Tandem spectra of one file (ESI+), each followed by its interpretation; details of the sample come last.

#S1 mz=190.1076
173.0811|100 <C8H13O4+ loss of NH3>,167.9774|43,155.0703|56 <C8H11O3+ loss of H2O + NH3>,147.1171|35,144.0658|33,139.9824|22,137.0602|97 <C8H9O2+ loss of 2 H2O + NH3>,127.0755|76 <C7H11O2+ loss of CH5NO2>,104.0529|36,99.0441|35 <C5H7O2+ loss of C3H9NO2>
Assignment: Ion formula C8H16NO4+; adduct and structure open. Observed at 1.2 min.

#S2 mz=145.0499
145.0499|16 <C6H9O4+ precursor>,127.0392|28 <C6H7O3+ loss of H2O>,122.0194|76,121.9663|14,100.1121|51,99.0441|100 <C5H7O2+ loss of CH2O2>,85.0285|25 <C4H5O2+ loss of C2H4O2>,84.9598|42,81.0337|16 <C5H5O+ loss of CH2O2 + H2O>,71.0495|27 <C4H7O+ loss of C2H2O3>
Assignment: Ion formula C6H9O4+; adduct and structure open. Observed at 1.5 min.

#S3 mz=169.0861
169.0860|19 <C9H13O3+ precursor>,151.0755|36 <C9H11O2+ loss of H2O>,133.0651|59 <C9H9O+ loss of 2 H2O>,125.0600|24 <C7H9O2+ loss of C2H4O>,123.0807|64 <C8H11O+ loss of CH2O2>,111.0441|34 <C6H7O2+ loss of C3H6O>,109.0650|100 <C7H9O+ loss of C2H4O2>,109.0286|18 <C6H5O2+ loss of C3H8O>,105.0702|21 <C8H9+ loss of CH2O2 + H2O>,81.0701|29 <C6H9+ loss of C3H4O3>
Assignment: Ion formula C9H13O3+; adduct and structure open. Observed at 1.4 min.

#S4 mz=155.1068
155.1068|70 <C9H15O2+ precursor>,113.9639|63,111.0442|79 <C6H7O2+ loss of C3H8>,109.0650|57 <C7H9O+ loss of C2H6O>,99.0441|46 <C5H7O2+ loss of C4H8>,97.0649|100 <C6H9O+ loss of C3H6O>,95.0856|38 <C7H11+ loss of C2H4O2>,95.0492|53 <C6H7O+ loss of C3H8O>,81.0700|90 <C6H9+ loss of C3H6O2>,67.0546|50 <C5H7+ loss of C4H8O2>
Assignment: Ion formula C9H15O2+; adduct and structure open. May be an in-source fragment. Observed at 1.5 min.

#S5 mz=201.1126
183.1020|57 <C10H15O3+ loss of H2O>,165.0912|33 <C10H13O2+ loss of 2 H2O>,155.1069|25 <C9H15O2+ loss of CH2O2>,141.0914|24 <C8H13O2+ loss of C2H4O2>,137.0966|18 <C9H13O+ loss of CH2O2 + H2O>,127.0756|27 <C7H11O2+ loss of C3H6O2>,123.0806|20 <C8H11O+ loss of C2H6O3>,99.0442|100 <C5H7O2+>,97.0650|15 <C6H9O+>,95.0856|14 <C7H11+>
Assignment: Ion formula C10H17O4+; adduct and structure open. Observed at 1.5 min.

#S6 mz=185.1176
167.1068|66 <C10H15O2+ loss of H2O>,149.0962|34 <C10H13O+ loss of 2 H2O>,131.0859|25 <C10H11+ loss of 3 H2O>,125.0964|38 <C8H13O+ loss of C2H4O2>,123.0806|19 <C8H11O+ loss of C2H6O2>,121.1014|23 <C9H13+ loss of CH2O2 + H2O>,109.0650|77 <C7H9O+ loss of C3H8O2>,107.0857|51 <C8H11+ loss of C2H6O3>,85.0649|100 <C5H9O+>,81.0700|20 <C6H9+>
Assignment: Ion C10H17O3+, likely [M+H]+ of C10H16O3; structure open. Observed at 1.4 min.
Possible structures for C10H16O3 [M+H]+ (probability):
3-isopropenyl-6-oxoheptanoic acid, C=C(C)C(CCC(C)=O)CC(=O)O, p=0.14
other, p=0.86

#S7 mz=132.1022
132.1022|4 <C6H14NO2+ precursor>,125.0029|4,122.0195|10,113.9639|28,99.0033|6,90.9477|10,87.0999|5,86.0965|100 <C5H12N+ loss of CH2O2>,72.9374|32,69.0703|4 <C5H9+ loss of CH5NO2>
Assignment: Ion C6H14NO2+, likely [M+H]+ of C6H13NO2; structure open. Likely class: Carboxylic acids and derivatives. Observed at 1.5 min.
Possible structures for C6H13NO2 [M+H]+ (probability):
Leucine, CC(C)CC(N)C(=O)O, p=0.23
Isoleucine, CCC(C)C(N)C(=O)O, p=0.12
Norleucine, CCCCC(N)C(=O)O, p=0.05
other, p=0.60

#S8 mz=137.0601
137.0601|32 <C8H9O2+ precursor>,119.0494|20 <C8H7O+ loss of H2O>,111.0442|13 <C6H7O2+ loss of C2H2>,109.0649|100 <C7H9O+ loss of CO>,95.0492|10 <C6H7O+ loss of C2H2O>,93.0699|18 <C7H9+ loss of CO2>,91.0543|34 <C7H7+ loss of CH2O2>,81.0701|72 <C6H9+ loss of C2O2>,79.0544|18 <C6H7+ loss of C2H2O2>,67.0546|10 <C5H7+ loss of C3H2O2>
Assignment: Ion formula C8H9O2+; adduct and structure open. Observed at 1.4 min.
